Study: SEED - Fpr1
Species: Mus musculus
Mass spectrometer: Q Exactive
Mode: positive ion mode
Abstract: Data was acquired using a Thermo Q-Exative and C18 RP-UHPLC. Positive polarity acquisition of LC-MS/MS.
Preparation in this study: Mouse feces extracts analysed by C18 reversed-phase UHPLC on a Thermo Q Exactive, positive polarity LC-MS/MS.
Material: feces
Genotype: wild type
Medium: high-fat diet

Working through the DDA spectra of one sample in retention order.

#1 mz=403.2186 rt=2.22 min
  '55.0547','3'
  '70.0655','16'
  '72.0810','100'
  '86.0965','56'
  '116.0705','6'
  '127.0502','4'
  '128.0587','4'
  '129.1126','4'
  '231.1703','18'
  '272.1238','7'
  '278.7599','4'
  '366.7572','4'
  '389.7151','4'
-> Ion C17H31N4O7+, likely [M+H]+ of C17H30N4O7; structure open. (p = 0.95).
Assigned peaks: 70.0655 = C4H8N+ | 72.0810 = C4H10N+ | 86.0965 = C5H12N+ | 116.0705 = C5H10NO2+ | 231.1703 = C11H23N2O3+ | 272.1238 = C11H18N3O5+

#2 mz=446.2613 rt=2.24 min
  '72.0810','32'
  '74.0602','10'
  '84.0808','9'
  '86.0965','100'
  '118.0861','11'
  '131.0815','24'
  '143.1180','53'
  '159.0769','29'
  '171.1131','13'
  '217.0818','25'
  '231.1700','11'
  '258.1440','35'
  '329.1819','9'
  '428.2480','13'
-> Ion C19H36N5O7+, likely [M+H]+ of C19H35N5O7; structure open. (p = 0.97).
Assigned peaks: 72.0810 = C4H10N+ | 74.0602 = C3H8NO+ | 84.0808 = C5H10N+ | 86.0965 = C5H12N+ | 118.0861 = C5H12NO2+ | 131.0815 = C5H11N2O2+ | 143.1180 = C7H15N2O+ | 159.0769 = C6H11N2O3+ | 171.1131 = C8H15N2O2+ | 217.0818 = C8H13N2O5+ | 231.1700 = C11H23N2O3+ | 258.1440 = C11H20N3O4+ | 329.1819 = C14H25N4O5+

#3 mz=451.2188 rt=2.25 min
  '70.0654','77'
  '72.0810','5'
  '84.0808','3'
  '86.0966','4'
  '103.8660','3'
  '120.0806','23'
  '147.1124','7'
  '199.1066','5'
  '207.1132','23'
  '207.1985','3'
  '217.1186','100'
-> Composition C21H31N4O7+; not identified further. Class: Polypeptides. (p = 0.99).
Assigned peaks: 70.0654 = C4H8N+ | 72.0810 = C4H10N+ | 86.0966 = C5H12N+ | 120.0806 = C8H10N+ | 147.1124 = C6H15N2O2+ | 207.1132 = C11H15N2O2+ | 217.1186 = C9H17N2O4+

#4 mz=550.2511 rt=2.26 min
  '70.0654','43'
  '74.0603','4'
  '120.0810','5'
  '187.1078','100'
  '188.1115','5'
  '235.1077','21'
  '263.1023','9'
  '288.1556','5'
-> Composition C25H36N5O9+; not identified further. Class: Polypeptides. (p = 0.97).
Assigned peaks: 70.0654 = C4H8N+ | 74.0603 = C3H8NO+ | 120.0810 = C8H10N+ | 187.1078 = C8H15N2O3+ | 235.1077 = C12H15N2O3+ | 263.1023 = C13H15N2O4+ | 288.1556 = C12H22N3O5+

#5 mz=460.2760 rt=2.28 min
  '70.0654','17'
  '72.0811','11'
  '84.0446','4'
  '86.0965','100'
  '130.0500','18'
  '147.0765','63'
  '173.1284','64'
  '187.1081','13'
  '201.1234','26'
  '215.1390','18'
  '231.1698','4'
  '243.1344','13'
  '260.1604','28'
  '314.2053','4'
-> Ion C20H38N5O7+, likely [M+H]+ of C20H37N5O7; structure open. (p = 0.97).
Assigned peaks: 70.0654 = C4H8N+ | 72.0811 = C4H10N+ | 84.0446 = C4H6NO+ | 86.0965 = C5H12N+ | 130.0500 = C5H8NO3+ | 147.0765 = C5H11N2O3+ | 173.1284 = C8H17N2O2+ | 187.1081 = C8H15N2O3+ | 201.1234 = C9H17N2O3+ | 215.1390 = C10H19N2O3+ | 243.1344 = C11H19N2O4+ | 260.1604 = C11H22N3O4+

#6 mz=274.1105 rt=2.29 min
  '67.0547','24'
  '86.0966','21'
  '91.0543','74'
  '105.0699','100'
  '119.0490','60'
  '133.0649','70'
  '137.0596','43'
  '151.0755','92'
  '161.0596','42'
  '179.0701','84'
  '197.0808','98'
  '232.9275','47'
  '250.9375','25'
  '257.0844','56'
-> Best ion formula, uncertain: C12H20NO4S+. (p = 0.80).
Assigned peaks: 67.0547 = C5H7+ | 91.0543 = C7H7+ | 105.0699 = C8H9+ | 119.0490 = C8H7O+ | 133.0649 = C9H9O+ | 137.0596 = C8H9O2+ | 151.0755 = C9H11O2+ | 161.0596 = C10H9O2+ | 179.0701 = C10H11O3+ | 197.0808 = C10H13O4+ | 257.0844 = C12H17O4S+

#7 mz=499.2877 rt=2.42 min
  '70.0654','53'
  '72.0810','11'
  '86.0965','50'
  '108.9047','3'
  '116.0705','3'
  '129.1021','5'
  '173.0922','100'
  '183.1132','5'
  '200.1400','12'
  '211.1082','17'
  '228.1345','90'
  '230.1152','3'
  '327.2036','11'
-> Ion C22H39N6O7+, likely [M+H]+ of C22H38N6O7; structure open. Class: Polypeptides. (p = 0.95).
Assigned peaks: 70.0654 = C4H8N+ | 72.0810 = C4H10N+ | 86.0965 = C5H12N+ | 129.1021 = C6H13N2O+ | 173.0922 = C7H13N2O3+ | 183.1132 = C9H15N2O2+ | 200.1400 = C9H18N3O2+ | 211.1082 = C10H15N2O3+ | 228.1345 = C10H18N3O3+ | 327.2036 = C15H27N4O4+

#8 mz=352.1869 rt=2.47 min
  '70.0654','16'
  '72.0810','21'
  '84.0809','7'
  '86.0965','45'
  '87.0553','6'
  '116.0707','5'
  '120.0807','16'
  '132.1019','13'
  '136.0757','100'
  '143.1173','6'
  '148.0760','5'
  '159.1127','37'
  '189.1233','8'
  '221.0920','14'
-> Ion C17H26N3O5+, likely [M+H]+ of C17H25N3O5; structure open. (p = 0.96).
Assigned peaks: 70.0654 = C4H8N+ | 72.0810 = C4H10N+ | 84.0809 = C5H10N+ | 86.0965 = C5H12N+ | 87.0553 = C3H7N2O+ | 116.0707 = C5H10NO2+ | 120.0807 = C8H10N+ | 132.1019 = C6H14NO2+ | 136.0757 = C8H10NO+ | 143.1173 = C7H15N2O+ | 148.0760 = C9H10NO+ | 159.1127 = C7H15N2O2+ | 189.1233 = C8H17N2O3+ | 221.0920 = C11H13N2O3+
Candidates for C17H25N3O5 [M+H]+, with the chance of each: Gly-Tyr-Ile, CCC(C)C(NC(=O)C(Cc1ccc(O)cc1)NC(=O)CN)C(=O)O, p=0.11 | Gly-Tyr-Leu, CC(C)CC(NC(=O)C(Cc1ccc(O)cc1)NC(=O)CN)C(=O)O, p=0.10 | none of these, p=0.79

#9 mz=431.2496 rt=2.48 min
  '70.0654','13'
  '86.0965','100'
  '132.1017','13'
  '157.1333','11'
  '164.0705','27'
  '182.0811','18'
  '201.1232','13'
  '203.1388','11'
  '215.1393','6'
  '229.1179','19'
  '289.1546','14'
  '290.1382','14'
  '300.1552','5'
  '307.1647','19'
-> Ion C19H35N4O7+, likely [M+H]+ of C19H34N4O7; structure open. (p = 0.92).
Assigned peaks: 70.0654 = C4H8N+ | 86.0965 = C5H12N+ | 132.1017 = C6H14NO2+ | 157.1333 = C8H17N2O+ | 164.0705 = C9H10NO2+ | 182.0811 = C9H12NO3+ | 201.1232 = C9H17N2O3+ | 203.1388 = C9H19N2O3+ | 215.1393 = C10H19N2O3+ | 229.1179 = C10H17N2O4+ | 289.1546 = C16H21N2O3+ | 290.1382 = C16H20NO4+ | 300.1552 = C13H22N3O5+ | 307.1647 = C16H23N2O4+

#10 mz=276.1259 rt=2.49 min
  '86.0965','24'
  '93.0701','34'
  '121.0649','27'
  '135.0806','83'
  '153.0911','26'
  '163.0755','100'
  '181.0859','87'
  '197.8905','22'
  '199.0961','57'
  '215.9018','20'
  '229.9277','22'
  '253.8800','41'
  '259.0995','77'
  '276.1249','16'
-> Composition C12H22NO4S+; not identified further. (p = 0.99).
Assigned peaks: 93.0701 = C7H9+ | 121.0649 = C8H9O+ | 135.0806 = C9H11O+ | 153.0911 = C9H13O2+ | 163.0755 = C10H11O2+ | 181.0859 = C10H13O3+ | 199.0961 = C10H15O4+ | 259.0995 = C12H19O4S+ | 276.1249 = C12H22NO4S+ precursor

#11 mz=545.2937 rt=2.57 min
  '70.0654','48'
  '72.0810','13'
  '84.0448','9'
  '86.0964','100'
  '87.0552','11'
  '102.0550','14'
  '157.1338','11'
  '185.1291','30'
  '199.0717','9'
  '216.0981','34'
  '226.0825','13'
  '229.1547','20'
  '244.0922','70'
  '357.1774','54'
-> Ion C23H41N6O9+, likely [M+H]+ of C23H40N6O9; structure open. Class: Carboxylic acids and derivatives. (p = 0.91).
Assigned peaks: 70.0654 = C4H8N+ | 72.0810 = C4H10N+ | 84.0448 = C4H6NO+ | 86.0964 = C5H12N+ | 87.0552 = C3H7N2O+ | 102.0550 = C4H8NO2+ | 157.1338 = C8H17N2O+ | 185.1291 = C9H17N2O2+ | 199.0717 = C8H11N2O4+ | 216.0981 = C8H14N3O4+ | 226.0825 = C9H12N3O4+ | 229.1547 = C11H21N2O3+ | 244.0922 = C9H14N3O5+ | 357.1774 = C15H25N4O6+

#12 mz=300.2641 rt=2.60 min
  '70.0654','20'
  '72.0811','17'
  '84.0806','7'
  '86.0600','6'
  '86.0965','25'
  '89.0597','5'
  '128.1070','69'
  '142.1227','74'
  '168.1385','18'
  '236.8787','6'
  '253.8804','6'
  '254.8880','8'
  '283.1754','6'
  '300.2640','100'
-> Composition C16H34N3O2+; not identified further. (p = 0.92).
Assigned peaks: 70.0654 = C4H8N+ | 72.0811 = C4H10N+ | 84.0806 = C5H10N+ | 86.0600 = C4H8NO+ | 86.0965 = C5H12N+ | 128.1070 = C7H14NO+ | 142.1227 = C8H16NO+ | 168.1385 = C10H18NO+ | 300.2640 = C16H34N3O2+ precursor

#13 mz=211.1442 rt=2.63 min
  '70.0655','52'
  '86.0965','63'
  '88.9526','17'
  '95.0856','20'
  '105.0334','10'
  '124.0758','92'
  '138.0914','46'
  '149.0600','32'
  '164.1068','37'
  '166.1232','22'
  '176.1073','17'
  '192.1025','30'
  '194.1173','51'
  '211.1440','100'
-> Composition C11H19N2O2+; not identified further. (p = 0.99).
Assigned peaks: 70.0655 = C4H8N+ | 86.0965 = C5H12N+ | 95.0856 = C7H11+ | 105.0334 = C7H5O+ | 124.0758 = C7H10NO+ | 138.0914 = C8H12NO+ | 164.1068 = C10H14NO+ | 166.1232 = C10H16NO+ | 176.1073 = C11H14NO+ | 194.1173 = C11H16NO2+ | 211.1440 = C11H19N2O2+ precursor
Candidates for C11H18N2O2 [M+H]+, with the chance of each: Cyclo(proline-leucine), CC(C)CC1NC(=O)C2CCCN2C1=O, p=0.07 | 3-cyclopropyl-6-ethyl-1,6-dimethylpiperazine-2,5-dione, CCC1(C)C(=O)NC(C2CC2)C(=O)N1C, p=0.03 | none of these, p=0.90

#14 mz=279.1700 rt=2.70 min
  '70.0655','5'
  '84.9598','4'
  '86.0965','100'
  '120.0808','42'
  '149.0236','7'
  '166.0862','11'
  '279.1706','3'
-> Level 2: H-Leu-Phe-OH | C15H22N2O3 | [M+H]+ | CC(C)CC(N)C(=O)NC(Cc1ccccc1)C(=O)O Stereochemistry is not determined. (Carboxylic acids and derivatives).
Assigned peaks: 70.0655 = C4H8N+ | 86.0965 = C5H12N+ | 120.0808 = C8H10N+ | 149.0236 = C8H5O3+ | 166.0862 = C9H12NO2+ | 279.1706 = C15H23N2O3+ precursor

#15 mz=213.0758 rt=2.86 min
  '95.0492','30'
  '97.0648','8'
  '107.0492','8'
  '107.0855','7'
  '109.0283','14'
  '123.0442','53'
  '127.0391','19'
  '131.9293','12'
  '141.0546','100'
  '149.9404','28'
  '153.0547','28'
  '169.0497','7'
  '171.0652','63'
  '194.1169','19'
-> Ion C10H13O5+, likely [M+H]+ of C10H12O5; structure open. (p = 0.75).
Assigned peaks: 95.0492 = C6H7O+ | 97.0648 = C6H9O+ | 107.0492 = C7H7O+ | 107.0855 = C8H11+ | 109.0283 = C6H5O2+ | 123.0442 = C7H7O2+ | 127.0391 = C6H7O3+ | 141.0546 = C7H9O3+ | 153.0547 = C8H9O3+ | 169.0497 = C8H9O4+ | 171.0652 = C8H11O4+

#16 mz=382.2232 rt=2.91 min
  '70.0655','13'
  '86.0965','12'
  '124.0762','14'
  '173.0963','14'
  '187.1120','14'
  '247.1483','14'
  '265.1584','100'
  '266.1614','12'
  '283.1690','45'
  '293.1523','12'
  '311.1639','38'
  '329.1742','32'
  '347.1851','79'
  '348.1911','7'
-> Ion C20H32NO6+, likely [M+NH4]+ of C20H28O6; structure open. (p = 0.92).
Assigned peaks: 173.0963 = C12H13O+ | 187.1120 = C13H15O+ | 247.1483 = C19H19+ | 265.1584 = C19H21O+ | 283.1690 = C19H23O2+ | 311.1639 = C20H23O3+ | 329.1742 = C20H25O4+ | 347.1851 = C20H27O5+

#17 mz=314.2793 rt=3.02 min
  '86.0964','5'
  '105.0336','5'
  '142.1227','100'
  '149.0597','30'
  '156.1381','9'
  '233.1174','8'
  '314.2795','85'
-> Best formula C17H35N3O2 as [M+H]+; not identified further.
Assigned peaks: 86.0964 = C5H12N+ | 105.0336 = C7H5O+ | 142.1227 = C8H16NO+ | 149.0597 = C9H9O2+ | 156.1381 = C9H18NO+ | 314.2795 = C17H36N3O2+ precursor

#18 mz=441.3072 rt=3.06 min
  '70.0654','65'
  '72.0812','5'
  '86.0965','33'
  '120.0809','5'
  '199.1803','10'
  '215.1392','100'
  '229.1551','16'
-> Ion C22H41N4O5+, likely [M+H]+ of C22H40N4O5; structure open. Class: Polypeptides. (p = 1.00).
Assigned peaks: 70.0654 = C4H8N+ | 72.0812 = C4H10N+ | 86.0965 = C5H12N+ | 120.0809 = C8H10N+ | 199.1803 = C11H23N2O+ | 215.1392 = C10H19N2O3+ | 229.1551 = C11H21N2O3+
Candidates for C22H40N4O5 [M+H]+, with the chance of each: CCC(C)C(NC(=O)C(N)CC(C)C)C(=O)N1CCCC1C(=O)NC(C(=O)O)C(C)C (in silico), p=0.04 | CC(C)CC(N)C(=O)NC(CC(C)C)C(=O)N1CCCC1C(=O)NC(C(=O)O)C(C)C (in silico), p=0.03 | CCC(C)C(N)C(=O)NC(C(=O)N1CCCC1C(=O)NC(C(=O)O)C(C)C)C(C)CC (in silico), p=0.03 | none of these, p=0.90

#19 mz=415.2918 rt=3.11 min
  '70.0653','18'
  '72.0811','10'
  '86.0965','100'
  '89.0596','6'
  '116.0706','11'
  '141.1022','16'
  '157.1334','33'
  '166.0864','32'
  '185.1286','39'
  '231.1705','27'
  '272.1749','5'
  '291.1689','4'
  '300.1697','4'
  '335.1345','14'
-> Ion C20H39N4O5+, likely [M+H]+ of C20H38N4O5; structure open. Class: Polypeptides. (p = 0.95).
Assigned peaks: 70.0653 = C4H8N+ | 72.0811 = C4H10N+ | 86.0965 = C5H12N+ | 116.0706 = C5H10NO2+ | 141.1022 = C7H13N2O+ | 157.1334 = C8H17N2O+ | 166.0864 = C9H12NO2+ | 185.1286 = C9H17N2O2+ | 231.1705 = C11H23N2O3+

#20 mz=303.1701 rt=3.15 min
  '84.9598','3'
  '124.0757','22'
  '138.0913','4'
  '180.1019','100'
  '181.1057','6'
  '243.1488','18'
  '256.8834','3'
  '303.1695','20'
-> Composition C17H23N2O3+; not identified further. Class: Tetrapyrroles and derivatives. (p = 0.97).
Assigned peaks: 124.0757 = C7H10NO+ | 138.0913 = C8H12NO+ | 180.1019 = C10H14NO2+ | 243.1488 = C15H19N2O+ | 303.1695 = C17H23N2O3+ precursor

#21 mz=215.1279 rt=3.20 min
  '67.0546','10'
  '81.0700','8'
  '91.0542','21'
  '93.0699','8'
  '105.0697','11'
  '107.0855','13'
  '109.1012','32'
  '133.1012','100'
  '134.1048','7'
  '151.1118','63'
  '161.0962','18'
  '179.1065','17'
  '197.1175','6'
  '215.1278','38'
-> [M+H]+ of C11H18O4. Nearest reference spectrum 2-Undecenedioic acid, O=C(O)C=CCCCCCCCC(=O)O; the fit is partial, so an isomer is as likely. Shorthand FA 11:2;O2. (Lipids and lipid-like molecules / Fatty Acyls).
Assigned peaks: 81.0700 = C6H9+ | 91.0542 = C7H7+ | 93.0699 = C7H9+ | 105.0697 = C8H9+ | 107.0855 = C8H11+ | 109.1012 = C8H13+ | 133.1012 = C10H13+ | 151.1118 = C10H15O+ | 215.1278 = C11H19O4+ precursor

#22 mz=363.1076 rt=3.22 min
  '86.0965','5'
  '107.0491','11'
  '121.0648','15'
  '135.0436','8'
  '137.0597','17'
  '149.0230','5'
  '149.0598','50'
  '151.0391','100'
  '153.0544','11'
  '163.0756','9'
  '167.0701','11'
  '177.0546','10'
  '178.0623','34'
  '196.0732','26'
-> Ion C18H19O8+, likely [M+H]+ of C18H18O8; structure open. (p = 0.86).
Assigned peaks: 107.0491 = C7H7O+ | 121.0648 = C8H9O+ | 135.0436 = C8H7O2+ | 137.0597 = C8H9O2+ | 149.0230 = C8H5O3+ | 149.0598 = C9H9O2+ | 151.0391 = C8H7O3+ | 153.0544 = C8H9O3+ | 163.0756 = C10H11O2+ | 167.0701 = C9H11O3+ | 177.0546 = C10H9O3+ | 178.0623 = C10H10O3+• | 196.0732 = C10H12O4+•
Candidates for C18H18O8 [M+H]+, with the chance of each: COc1cc(C(=O)C(CO)Oc2ccc(C(=O)O)cc2OC)ccc1O (in silico), p=0.18 | none of these, p=0.82

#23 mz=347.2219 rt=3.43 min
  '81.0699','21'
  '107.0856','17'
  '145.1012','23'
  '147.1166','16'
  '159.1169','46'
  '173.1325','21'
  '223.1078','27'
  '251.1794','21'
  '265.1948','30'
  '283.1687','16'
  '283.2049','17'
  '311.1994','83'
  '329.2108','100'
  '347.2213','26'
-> Composition C21H31O4+; not identified further. Class: Steroids and steroid derivatives. (p = 1.00).
Assigned peaks: 81.0699 = C6H9+ | 107.0856 = C8H11+ | 145.1012 = C11H13+ | 147.1166 = C11H15+ | 159.1169 = C12H15+ | 173.1325 = C13H17+ | 251.1794 = C19H23+ | 265.1948 = C20H25+ | 283.1687 = C19H23O2+ | 283.2049 = C20H27O+ | 329.2108 = C21H29O3+ | 347.2213 = C21H31O4+ precursor
Candidates for C21H30O4 [M+H]+, with the chance of each: CC12CCC(O)CC1=CCC1C2CCC2(C)C1CC1OC12C(=O)CO, p=0.22 | CC1OC(=O)C23CCC4C(CC=C5CC(O)CCC54C)C2(O)CCC13, p=0.06 | none of these, p=0.72

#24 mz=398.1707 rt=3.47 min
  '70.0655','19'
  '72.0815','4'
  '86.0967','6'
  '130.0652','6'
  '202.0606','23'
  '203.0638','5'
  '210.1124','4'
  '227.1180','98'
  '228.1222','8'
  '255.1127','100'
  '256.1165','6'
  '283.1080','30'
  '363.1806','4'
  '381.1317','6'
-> Ion C21H24N3O5+, likely [M+H]+ of C21H23N3O5; structure open. Class: Carboxylic acids and derivatives. (p = 0.91).
Assigned peaks: 70.0655 = C4H8N+ | 72.0815 = C4H10N+ | 86.0967 = C5H12N+ | 130.0652 = C9H8N+ | 202.0606 = C10H8N3O2+ | 210.1124 = C11H16NO3+ | 227.1180 = C14H15N2O+ | 255.1127 = C15H15N2O2+ | 283.1080 = C16H15N2O3+

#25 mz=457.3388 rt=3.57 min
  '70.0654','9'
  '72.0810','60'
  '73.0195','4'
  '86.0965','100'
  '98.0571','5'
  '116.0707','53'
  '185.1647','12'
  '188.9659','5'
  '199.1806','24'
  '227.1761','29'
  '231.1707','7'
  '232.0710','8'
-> Composition C23H45N4O5+; not identified further. (p = 0.99).
Assigned peaks: 70.0654 = C4H8N+ | 72.0810 = C4H10N+ | 86.0965 = C5H12N+ | 116.0707 = C5H10NO2+ | 185.1647 = C10H21N2O+ | 199.1806 = C11H23N2O+ | 227.1761 = C12H23N2O2+ | 231.1707 = C11H23N2O3+

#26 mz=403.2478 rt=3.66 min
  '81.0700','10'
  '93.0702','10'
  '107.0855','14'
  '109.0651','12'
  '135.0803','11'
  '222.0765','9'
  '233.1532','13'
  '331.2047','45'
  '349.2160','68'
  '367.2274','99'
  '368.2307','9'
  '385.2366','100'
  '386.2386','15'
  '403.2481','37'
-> Composition C24H35O5+; not identified further. Class: Steroids and steroid derivatives. (p = 1.00).
Assigned peaks: 81.0700 = C6H9+ | 93.0702 = C7H9+ | 107.0855 = C8H11+ | 109.0651 = C7H9O+ | 135.0803 = C9H11O+ | 233.1532 = C15H21O2+ | 331.2047 = C24H27O+ | 349.2160 = C24H29O2+ | 367.2274 = C24H31O3+ | 385.2366 = C24H33O4+ | 403.2481 = C24H35O5+ precursor

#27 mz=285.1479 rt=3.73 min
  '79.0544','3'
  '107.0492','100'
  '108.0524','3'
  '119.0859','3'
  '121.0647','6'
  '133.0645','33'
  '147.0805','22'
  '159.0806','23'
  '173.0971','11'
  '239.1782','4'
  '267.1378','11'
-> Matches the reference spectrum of Enterodiol. Formula C18H22O4, ion [M+H-H2O]+, structure OCC(Cc1cccc(O)c1)C(CO)Cc1cccc(O)c1. Class: Lignans, neolignans and related compounds / Dibenzylbutane lignans.
Assigned peaks: 79.0544 = C6H7+ | 107.0492 = C7H7O+ (piece *Cc1cccc(O)c1) | 119.0859 = C9H11+ | 121.0647 = C8H9O+ | 133.0645 = C9H9O+ | 147.0805 = C10H11O+ | 159.0806 = C11H11O+ | 173.0971 = C12H13O+ | 267.1378 = C18H19O2+

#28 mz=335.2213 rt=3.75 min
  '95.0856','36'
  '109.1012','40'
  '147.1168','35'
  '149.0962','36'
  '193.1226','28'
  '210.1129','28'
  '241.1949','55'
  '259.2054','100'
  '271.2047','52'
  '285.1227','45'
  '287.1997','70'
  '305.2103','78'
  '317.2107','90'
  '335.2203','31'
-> Composition C20H31O4+; not identified further. (p = 1.00).
Assigned peaks: 95.0856 = C7H11+ | 109.1012 = C8H13+ | 147.1168 = C11H15+ | 149.0962 = C10H13O+ | 193.1226 = C12H17O2+ | 241.1949 = C18H25+ | 259.2054 = C18H27O+ | 271.2047 = C19H27O+ | 287.1997 = C19H27O2+ | 305.2103 = C19H29O3+ | 317.2107 = C20H29O3+ | 335.2203 = C20H31O4+ precursor

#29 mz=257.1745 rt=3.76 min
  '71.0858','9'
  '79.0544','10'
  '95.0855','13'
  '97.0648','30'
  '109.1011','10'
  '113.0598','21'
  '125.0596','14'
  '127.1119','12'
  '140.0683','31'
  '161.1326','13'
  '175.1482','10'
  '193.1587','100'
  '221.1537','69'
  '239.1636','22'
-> Ion C14H25O4+, likely [M+H]+ of C14H24O4; structure open. (p = 0.91).
Assigned peaks: 71.0858 = C5H11+ | 79.0544 = C6H7+ | 95.0855 = C7H11+ | 97.0648 = C6H9O+ | 109.1011 = C8H13+ | 113.0598 = C6H9O2+ | 125.0596 = C7H9O2+ | 127.1119 = C8H15O+ | 161.1326 = C12H17+ | 175.1482 = C13H19+ | 193.1587 = C13H21O+ | 221.1537 = C14H21O2+ | 239.1636 = C14H23O3+

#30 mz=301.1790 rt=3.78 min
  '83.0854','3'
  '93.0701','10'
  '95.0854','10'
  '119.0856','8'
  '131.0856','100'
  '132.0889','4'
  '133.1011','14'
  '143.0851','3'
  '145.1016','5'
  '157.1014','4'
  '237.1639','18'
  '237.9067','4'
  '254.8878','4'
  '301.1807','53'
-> Precursor ion composition C19H25O3+; no structure assigned.
Assigned peaks: 93.0701 = C7H9+ | 95.0854 = C7H11+ | 119.0856 = C9H11+ | 131.0856 = C10H11+ | 133.1011 = C10H13+ | 145.1016 = C11H13+ | 237.1639 = C18H21+ | 301.1807 = C19H25O3+ precursor

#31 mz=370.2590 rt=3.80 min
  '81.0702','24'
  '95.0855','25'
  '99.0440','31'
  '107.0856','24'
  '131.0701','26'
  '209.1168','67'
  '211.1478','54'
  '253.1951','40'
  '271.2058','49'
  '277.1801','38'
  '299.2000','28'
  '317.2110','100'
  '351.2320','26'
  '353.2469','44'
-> Ion C20H36NO5+, likely [M+NH4]+ of C20H32O5; structure open. (p = 0.96).
Assigned peaks: 81.0702 = C6H9+ | 95.0855 = C7H11+ | 99.0440 = C5H7O2+ | 107.0856 = C8H11+ | 131.0701 = C6H11O3+ | 209.1168 = C12H17O3+ | 253.1951 = C19H25+ | 271.2058 = C19H27O+ | 277.1801 = C17H25O3+ | 299.2000 = C20H27O2+ | 317.2110 = C20H29O3+

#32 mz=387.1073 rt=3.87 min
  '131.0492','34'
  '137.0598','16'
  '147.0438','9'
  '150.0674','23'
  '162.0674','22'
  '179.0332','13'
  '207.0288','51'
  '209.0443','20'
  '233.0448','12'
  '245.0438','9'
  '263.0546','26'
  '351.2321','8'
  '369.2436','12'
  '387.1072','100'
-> Composition C20H19O8+; not identified further. Class: Coumarinolignans. (p = 1.00).
Assigned peaks: 131.0492 = C9H7O+ | 137.0598 = C8H9O2+ | 147.0438 = C9H7O2+ | 150.0674 = C9H10O2+• | 162.0674 = C10H10O2+• | 179.0332 = C9H7O4+ | 207.0288 = C10H7O5+ | 209.0443 = C10H9O5+ | 233.0448 = C12H9O5+ | 245.0438 = C13H9O5+ | 263.0546 = C13H11O6+ | 387.1072 = C20H19O8+ precursor

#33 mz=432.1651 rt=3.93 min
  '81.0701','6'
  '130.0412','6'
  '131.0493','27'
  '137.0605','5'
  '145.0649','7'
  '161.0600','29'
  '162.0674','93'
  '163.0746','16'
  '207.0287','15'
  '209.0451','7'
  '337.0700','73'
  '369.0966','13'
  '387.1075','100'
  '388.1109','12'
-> Composition C22H26NO8+; not identified further. Class: Coumarinolignans. (p = 0.99).
Assigned peaks: 81.0701 = C6H9+ | 131.0493 = C9H7O+ | 137.0605 = C8H9O2+ | 145.0649 = C10H9O+ | 161.0600 = C10H9O2+ | 162.0674 = C10H10O2+• | 163.0746 = C10H11O2+ | 207.0287 = C10H7O5+ | 209.0451 = C10H9O5+ | 337.0700 = C19H13O6+ | 369.0966 = C20H17O7+ | 387.1075 = C20H19O8+
